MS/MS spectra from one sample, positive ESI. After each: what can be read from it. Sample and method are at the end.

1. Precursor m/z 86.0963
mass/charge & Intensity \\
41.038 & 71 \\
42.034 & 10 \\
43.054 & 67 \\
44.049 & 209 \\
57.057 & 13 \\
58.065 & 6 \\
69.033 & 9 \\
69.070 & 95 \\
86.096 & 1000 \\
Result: Composition C5H12N+; not identified further. It comes off at 18.3 min. CE 50.
Annotated peaks: 41.038: C3H5+ (loss of C2H7N); 42.034: C2H4N+ (loss of C3H8); 43.054: C3H7+ (loss of C2H5N); 44.049: C2H6N+ (loss of C3H6); 69.070: C5H9+ (loss of NH3); 86.096: precursor

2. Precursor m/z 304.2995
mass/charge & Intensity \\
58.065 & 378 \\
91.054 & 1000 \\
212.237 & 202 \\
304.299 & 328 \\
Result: Benzododecinium, CCCCCCCCCCCC[N+](C)(C)Cc1ccccc1 or a close isomer (C21H38N, [M]+). It comes off at 18.3 min. CE 50.
Chance of each structure for C21H38N [M]+: Benzododecinium, CCCCCCCCCCCC[N+](C)(C)Cc1ccccc1 97%; other 3%
Annotated peaks: 58.065: C3H8N+; 91.054: C7H7+; 212.237: C14H30N+ (loss of C7H8); 304.299: precursor

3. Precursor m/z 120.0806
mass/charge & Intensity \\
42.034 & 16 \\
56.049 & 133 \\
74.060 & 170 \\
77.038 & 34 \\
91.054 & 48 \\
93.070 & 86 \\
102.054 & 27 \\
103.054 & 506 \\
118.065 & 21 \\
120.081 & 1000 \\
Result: Composition C8H10N+; not identified further. May be an in-source fragment. It comes off at 18.3 min. CE 50.
Annotated peaks: 56.049: C3H6N+ (loss of C5H4); 77.038: C6H5+ (loss of C2H5N); 91.054: C7H7+ (loss of CH3N); 93.070: C7H9+ (loss of HCN); 103.054: C8H7+ (loss of NH3); 120.081: precursor

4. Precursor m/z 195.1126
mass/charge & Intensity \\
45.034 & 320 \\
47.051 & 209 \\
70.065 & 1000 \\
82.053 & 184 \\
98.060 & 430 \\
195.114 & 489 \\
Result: Likely formula C10H14N2O2 ([M+H]+, ion C10H15N2O2+). It comes off at 18.3 min. CE 50.
Chance of each structure for C10H14N2O2 [M+H]+: O=C1C2CCCN2C(=O)C2CCCN12 37%; other 63%
Annotated peaks: 45.034: C2H5O+; 70.065: C4H8N+; 98.060: C5H8NO+ (loss of C5H7NO); 195.114: precursor

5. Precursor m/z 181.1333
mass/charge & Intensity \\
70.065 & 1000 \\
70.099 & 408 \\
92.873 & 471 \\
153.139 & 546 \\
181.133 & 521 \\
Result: Composition C10H17N2O+; not identified further. It comes off at 18.3 min. CE 50.
Chance of each structure for C10H16N2O [M+H]+: 2-(3,4-dihydro-2H-pyrrol-4-yl)piperidine-1-carbaldehyde, O=CN1CCCCC1C1C=NCC1 18%; Smipine, O=CN1CCCCC1C1=NCCC1 6%; other 76%
Annotated peaks: 70.065: C4H8N+; 153.139: C9H17N2+ (loss of CO); 181.133: precursor

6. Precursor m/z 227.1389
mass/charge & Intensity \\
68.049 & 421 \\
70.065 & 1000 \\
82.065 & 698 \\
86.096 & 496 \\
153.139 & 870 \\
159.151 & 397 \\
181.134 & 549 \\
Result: Likely formula C11H18N2O3 ([M+H]+, ion C11H19N2O3+). It comes off at 18.3 min. CE 50.
Annotated peaks: 68.049: C4H6N+; 70.065: C4H8N+; 82.065: C5H8N+; 86.096: C5H12N+; 153.139: C9H17N2+ (loss of C2H2O3); 181.134: C10H17N2O+ (loss of CH2O2)

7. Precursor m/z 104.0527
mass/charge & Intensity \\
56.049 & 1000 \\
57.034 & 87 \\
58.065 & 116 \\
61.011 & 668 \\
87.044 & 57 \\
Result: Composition C4H10NS+; not identified further. May be an in-source fragment. It comes off at 18.3 min. CE 50.
Annotated peaks: 56.049: C3H6N+ (loss of CH4S); 58.065: C3H8N+ (loss of CH2S); 61.011: C2H5S+ (loss of C2H5N)

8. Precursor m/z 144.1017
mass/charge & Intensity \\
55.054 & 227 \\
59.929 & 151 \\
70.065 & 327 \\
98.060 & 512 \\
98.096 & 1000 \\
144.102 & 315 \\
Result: Composition C7H14NO2+; not identified further. It comes off at 18.3 min. CE 50.
Annotated peaks: 55.054: C4H7+ (loss of C3H7NO2); 70.065: C4H8N+ (loss of C3H6O2); 98.060: C5H8NO+ (loss of C2H6O); 98.096: C6H12N+ (loss of CH2O2); 144.102: precursor

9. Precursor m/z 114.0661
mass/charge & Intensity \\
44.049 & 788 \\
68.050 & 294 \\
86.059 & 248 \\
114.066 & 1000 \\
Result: Likely formula C4H7N3O ([M+H]+, ion C4H8N3O+). It comes off at 18.3 min. CE 50.
Annotated peaks: 44.049: C2H6N+ (loss of C2H2N2O); 114.066: precursor

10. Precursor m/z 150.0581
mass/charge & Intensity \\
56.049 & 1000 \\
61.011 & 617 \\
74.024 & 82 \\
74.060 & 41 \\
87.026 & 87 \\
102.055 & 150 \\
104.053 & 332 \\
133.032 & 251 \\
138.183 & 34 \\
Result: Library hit: Methionine; C5H11NO2S; [M+H]+; CSCCC(N)C(=O)O. It comes off at 18.4 min. CE 50.
Annotated peaks: 56.049: C3H6N+ (loss of C2H6O2S); 61.011: C2H5S+ (loss of C3H7NO2); 74.024: C2H4NO2+ (loss of C3H8S); 74.060: C3H8NO+ (loss of C2H4OS); 87.026: C4H7S+ (loss of CH5NO2); 102.055: C4H8NO2+ (loss of CH4S); 104.053: C4H10NS+ (loss of CH2O2); 133.032: C5H9O2S+ (loss of NH3)

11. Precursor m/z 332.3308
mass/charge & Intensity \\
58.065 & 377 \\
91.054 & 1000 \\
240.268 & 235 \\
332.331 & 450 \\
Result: Benzyl-dimethyl-tetradecylammonium, CCCCCCCCCCCCCC[N+](C)(C)Cc1ccccc1 or a close isomer (C23H42N, [M]+). Likely class: Benzene and substituted derivatives. It comes off at 18.4 min. CE 50.
Chance of each structure for C23H42N [M]+: Benzyl-dimethyl-tetradecylammonium, CCCCCCCCCCCCCC[N+](C)(C)Cc1ccccc1 97%; other 3%
Annotated peaks: 58.065: C3H8N+; 91.054: C7H7+; 240.268: C16H34N+ (loss of C7H8); 332.331: precursor

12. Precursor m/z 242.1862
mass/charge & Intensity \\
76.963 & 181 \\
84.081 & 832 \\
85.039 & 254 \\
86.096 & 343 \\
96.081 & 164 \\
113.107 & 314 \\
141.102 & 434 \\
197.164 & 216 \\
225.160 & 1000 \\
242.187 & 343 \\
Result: Likely formula C12H23N3O2 ([M+H]+, ion C12H24N3O2+). It comes off at 18.4 min. CE 50.
Chance of each structure for C12H23N3O2 [M+H]+: 3-(4-aminobutyl)-6-(2-methylpropyl)piperazine-2,5-dione, CC(C)CC1NC(=O)C(CCCCN)NC1=O 34%; 3-(4-aminobutyl)-6-[(2S)-butan-2-yl]piperazine-2,5-dione, CCC(C)C1NC(=O)C(CCCCN)NC1=O (in silico) 12%; other 54%
Annotated peaks: 84.081: C5H10N+; 85.039: C3H5N2O+; 86.096: C5H12N+; 96.081: C6H10N+; 113.107: C6H13N2+; 141.102: C7H13N2O+; 197.164: C11H21N2O+ (loss of CH3NO); 225.160: C12H21N2O2+ (loss of NH3); 242.187: precursor

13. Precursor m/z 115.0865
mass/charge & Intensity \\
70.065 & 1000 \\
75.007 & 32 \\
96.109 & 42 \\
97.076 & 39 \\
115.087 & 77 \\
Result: Composition C5H11N2O+; not identified further. It comes off at 18.4 min. CE 50.
Chance of each structure: 3-aminopiperidin-2-one, NC1CCCNC1=O as [M+H]+ 27%; Ornithine, NCCCC(N)C(=O)O as [M+H-H2O]+ 27%; prolinamide, NC(=O)C1CCCN1 as [M+H]+ 7%; other 39%
Annotated peaks: 70.065: C4H8N+ (loss of CH3NO); 115.087: precursor

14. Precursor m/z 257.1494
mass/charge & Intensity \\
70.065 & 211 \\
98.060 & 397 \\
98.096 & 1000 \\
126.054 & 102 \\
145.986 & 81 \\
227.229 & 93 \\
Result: Likely formula C12H20N2O4 ([M+H]+, ion C12H21N2O4+). It comes off at 18.4 min. CE 50.
Chance of each structure for C12H20N2O4 [M+H]+: CCC(C)C(NC(=O)CN1CCCC1=O)C(=O)O 10%; CC(C)CC(NC(=O)C1CCCN1C=O)C(=O)O (in silico) 6%; CCC(C)C(NC(=O)C1CCCN1C=O)C(=O)O (in silico) 5%; CC(C)CC(NC(=O)CN1CCCC1=O)C(=O)O 3%; other 76%
Annotated peaks: 70.065: C4H8N+; 98.060: C5H8NO+; 98.096: C6H12N+; 126.054: C6H8NO2+

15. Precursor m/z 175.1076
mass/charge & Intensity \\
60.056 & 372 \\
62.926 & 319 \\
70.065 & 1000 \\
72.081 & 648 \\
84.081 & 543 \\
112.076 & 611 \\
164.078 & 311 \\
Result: Composition C7H15N2O3+; not identified further. It comes off at 18.4 min. CE 50.
Chance of each structure for C7H14N2O3 [M+H]+: N-epsilon-Formyl-L-lysine, NC(CCCCNC=O)C(=O)O 19%; other 81%
Annotated peaks: 70.065: C4H8N+; 72.081: C4H10N+; 84.081: C5H10N+ (loss of C2H5NO3); 112.076: C6H10NO+ (loss of CH5NO2)

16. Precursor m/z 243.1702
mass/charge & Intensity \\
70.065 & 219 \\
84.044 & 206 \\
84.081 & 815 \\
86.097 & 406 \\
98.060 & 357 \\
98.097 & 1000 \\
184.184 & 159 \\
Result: Composition C12H23N2O3+; not identified further. It comes off at 18.4 min. CE 50.
Annotated peaks: 70.065: C4H8N+; 84.044: C4H6NO+; 84.081: C5H10N+; 86.097: C5H12N+; 98.060: C5H8NO+; 98.097: C6H12N+

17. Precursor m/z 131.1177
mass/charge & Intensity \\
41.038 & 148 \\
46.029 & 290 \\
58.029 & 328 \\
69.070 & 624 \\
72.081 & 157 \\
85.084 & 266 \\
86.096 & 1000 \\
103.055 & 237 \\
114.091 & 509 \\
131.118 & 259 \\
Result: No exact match. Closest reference: C3 1 N-Acyl Cadaverine, C=CC(=O)NCCCCCN ([M+H]+ 157.1335), shifted by -26.0157 (-C2H2). So [M+H]+ of C6H14N2O. Treat the relationship as a lead only. It comes off at 18.4 min. CE 50.
Annotated peaks: 46.029: CH4NO+ (loss of C5H11N); 58.029: C2H4NO+ (loss of C4H11N); 69.070: C5H9+ (loss of CH6N2O); 72.081: C4H10N+ (loss of C2H5NO); 86.096: C5H12N+ (loss of CH3NO); 114.091: C6H12NO+ (loss of NH3); 131.118: precursor

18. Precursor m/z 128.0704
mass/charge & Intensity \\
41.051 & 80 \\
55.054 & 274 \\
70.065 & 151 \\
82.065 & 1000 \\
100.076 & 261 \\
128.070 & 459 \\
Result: Composition C6H10NO2+; not identified further. It comes off at 18.4 min. CE 50.
Chance of each structure: O=C(O)C1=NCCCC1 as [M+H]+ 31%; Isoguvacine, O=C(O)C1=CCNCC1 as [M+H]+ 7%; O=C(O)C1CCC(O)CN1 as [M+H-H2O]+ 4%; 4-Methylene-proline, C=C1CNC(C(=O)O)C1 as [M+H]+ 4%; other 54%
Annotated peaks: 55.054: C4H7+ (loss of C2H3NO2); 70.065: C4H8N+ (loss of C2H2O2); 82.065: C5H8N+ (loss of CH2O2); 100.076: C5H10NO+ (loss of CO); 128.070: precursor

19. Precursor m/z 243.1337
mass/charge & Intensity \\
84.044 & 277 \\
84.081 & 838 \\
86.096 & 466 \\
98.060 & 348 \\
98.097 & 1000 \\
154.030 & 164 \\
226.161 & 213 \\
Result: Composition C11H19N2O4+; not identified further. It comes off at 18.4 min. CE 50.
Annotated peaks: 84.044: C4H6NO+; 84.081: C5H10N+; 86.096: C5H12N+; 98.060: C5H8NO+; 98.097: C6H12N+

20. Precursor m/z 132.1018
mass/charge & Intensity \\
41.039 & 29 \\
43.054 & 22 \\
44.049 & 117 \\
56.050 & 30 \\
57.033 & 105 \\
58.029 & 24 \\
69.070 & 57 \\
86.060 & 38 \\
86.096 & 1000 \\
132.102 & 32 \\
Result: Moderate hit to Leucine, CC(C)CC(N)C(=O)O; C6H13NO2 as [M+H]+. The formula is firmer than the structure. The spectrum does not separate it from Norleucine (CCCCC(N)C(=O)O). It comes off at 18.4 min. CE 50.
Annotated peaks: 41.039: C3H5+ (loss of C3H9NO2); 43.054: C3H7+ (loss of C3H7NO2); 44.049: C2H6N+ (loss of C4H8O2); 69.070: C5H9+ (loss of CH5NO2); 86.096: C5H12N+ (loss of CH2O2); 132.102: precursor

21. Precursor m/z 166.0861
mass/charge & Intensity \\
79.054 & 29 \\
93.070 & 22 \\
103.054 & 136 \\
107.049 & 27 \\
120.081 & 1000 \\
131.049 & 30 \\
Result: [M+H]+ of Phenylalanine (C9H11NO2); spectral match. NC(Cc1ccccc1)C(=O)O. It comes off at 18.4 min. CE 50.
Annotated peaks: 79.054: C6H7+ (loss of C3H5NO2); 93.070: C7H9+ (loss of C2H3NO2); 103.054: C8H7+ (loss of CH5NO2); 107.049: C7H7O+ (loss of C2H5NO); 120.081: C8H10N+ (loss of CH2O2); 131.049: C9H7O+ (loss of H2O + NH3)

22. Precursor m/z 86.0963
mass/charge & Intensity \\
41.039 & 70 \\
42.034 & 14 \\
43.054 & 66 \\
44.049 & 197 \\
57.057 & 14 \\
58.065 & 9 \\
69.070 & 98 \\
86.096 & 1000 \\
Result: Composition C5H12N+; not identified further. It comes off at 18.4 min. CE 50.
Annotated peaks: 41.039: C3H5+ (loss of C2H7N); 42.034: C2H4N+ (loss of C3H8); 43.054: C3H7+ (loss of C2H5N); 44.049: C2H6N+ (loss of C3H6); 58.065: C3H8N+ (loss of C2H4); 69.070: C5H9+ (loss of NH3); 86.096: precursor

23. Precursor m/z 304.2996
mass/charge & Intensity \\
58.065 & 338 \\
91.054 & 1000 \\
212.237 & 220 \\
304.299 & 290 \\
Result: Composition C21H38N+; not identified further. It comes off at 18.4 min. CE 50.
Annotated peaks: 58.065: C3H8N+; 91.054: C7H7+; 212.237: C14H30N+ (loss of C7H8); 304.299: precursor

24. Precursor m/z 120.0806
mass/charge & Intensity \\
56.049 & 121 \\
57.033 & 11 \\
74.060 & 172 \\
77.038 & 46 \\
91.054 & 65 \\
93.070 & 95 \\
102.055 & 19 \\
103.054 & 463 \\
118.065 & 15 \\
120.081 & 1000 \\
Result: Composition C8H10N+; not identified further. May be an in-source fragment. It comes off at 18.4 min. CE 50.
Annotated peaks: 56.049: C3H6N+ (loss of C5H4); 77.038: C6H5+ (loss of C2H5N); 91.054: C7H7+ (loss of CH3N); 93.070: C7H9+ (loss of HCN); 103.054: C8H7+ (loss of NH3); 120.081: precursor

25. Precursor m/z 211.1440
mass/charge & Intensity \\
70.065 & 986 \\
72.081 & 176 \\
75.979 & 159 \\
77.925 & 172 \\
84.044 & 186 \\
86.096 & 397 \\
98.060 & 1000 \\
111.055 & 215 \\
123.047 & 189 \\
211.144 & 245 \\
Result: Composition C11H19N2O2+; not identified further. Likely class: Carboxylic acids and derivatives. It comes off at 18.4 min. CE 50.
Annotated peaks: 70.065: C4H8N+; 72.081: C4H10N+; 84.044: C4H6NO+; 86.096: C5H12N+; 98.060: C5H8NO+; 111.055: C5H7N2O+; 211.144: precursor

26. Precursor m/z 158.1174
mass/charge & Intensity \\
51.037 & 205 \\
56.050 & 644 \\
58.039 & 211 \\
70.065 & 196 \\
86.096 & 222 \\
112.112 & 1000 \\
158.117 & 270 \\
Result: Likely formula C8H15NO2 ([M+H]+, ion C8H16NO2+). It comes off at 18.4 min. CE 50.
Chance of each structure for C8H15NO2 [M+H]+: 2-(ethenylamino)-4-methylpentanoic acid, C=CNC(CC(C)C)C(=O)O 18%; 2-methyl-4-(2-methylpropyl)-1,3-oxazolidin-5-one, CC(C)CC1NC(C)OC1=O 9%; 2-(pentylideneamino)propanoic acid, CCCCC=NC(C)C(=O)O 6%; C=CNC(C(=O)O)C(C)CC (in silico) 5%; other 62%
Annotated peaks: 56.050: C3H6N+; 70.065: C4H8N+ (loss of C4H8O2); 86.096: C5H12N+ (loss of C3H4O2); 112.112: C7H14N+ (loss of CH2O2); 158.117: precursor

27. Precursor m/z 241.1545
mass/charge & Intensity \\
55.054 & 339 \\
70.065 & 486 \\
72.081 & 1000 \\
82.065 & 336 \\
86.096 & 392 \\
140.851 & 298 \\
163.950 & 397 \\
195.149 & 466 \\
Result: Composition C12H21N2O3+; not identified further. It comes off at 18.4 min. CE 50.
Annotated peaks: 55.054: C4H7+; 70.065: C4H8N+; 72.081: C4H10N+; 82.065: C5H8N+; 86.096: C5H12N+; 195.149: C11H19N2O+ (loss of CH2O2)

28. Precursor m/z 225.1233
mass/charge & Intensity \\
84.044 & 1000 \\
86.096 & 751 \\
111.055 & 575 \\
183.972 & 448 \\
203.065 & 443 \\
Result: Composition C11H17N2O3+; not identified further. It comes off at 18.4 min. CE 50.
Chance of each structure for C11H18N2O4 [M+H-H2O]+: Pyroglutamylleucine, CC(C)CC(NC(=O)C1CCC(=O)N1)C(=O)O 15%; other 85%
Annotated peaks: 84.044: C4H6NO+; 86.096: C5H12N+; 111.055: C5H7N2O+

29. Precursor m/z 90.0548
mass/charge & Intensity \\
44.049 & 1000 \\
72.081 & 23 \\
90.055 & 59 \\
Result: Composition C3H8NO2+; not identified further. It comes off at 18.4 min. CE 50.
Chance of each structure for C3H7NO2 [M+H]+: Alanine, CC(N)C(=O)O 5%; Sarcosine, CNCC(=O)O 5%; beta-Alanine, NCCC(=O)O 4%; other 86%
Annotated peaks: 44.049: C2H6N+ (loss of CH2O2); 90.055: precursor

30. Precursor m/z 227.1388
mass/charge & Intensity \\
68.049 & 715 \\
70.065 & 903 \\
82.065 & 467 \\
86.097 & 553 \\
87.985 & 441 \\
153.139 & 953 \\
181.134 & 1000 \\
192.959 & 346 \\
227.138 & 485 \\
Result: Likely formula C11H18N2O3 ([M+H]+, ion C11H19N2O3+). It comes off at 18.4 min. CE 50.
Annotated peaks: 68.049: C4H6N+; 70.065: C4H8N+; 82.065: C5H8N+; 86.097: C5H12N+; 153.139: C9H17N2+ (loss of C2H2O3); 181.134: C10H17N2O+ (loss of CH2O2); 227.138: precursor

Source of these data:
Source: Escherichia coli
Mass spectrometer: Thermo Orbitrap Exploris 240
Treatment: untreated growth control
Material: culture supernatant
Time: 2 h
Strain: clinical isolate
This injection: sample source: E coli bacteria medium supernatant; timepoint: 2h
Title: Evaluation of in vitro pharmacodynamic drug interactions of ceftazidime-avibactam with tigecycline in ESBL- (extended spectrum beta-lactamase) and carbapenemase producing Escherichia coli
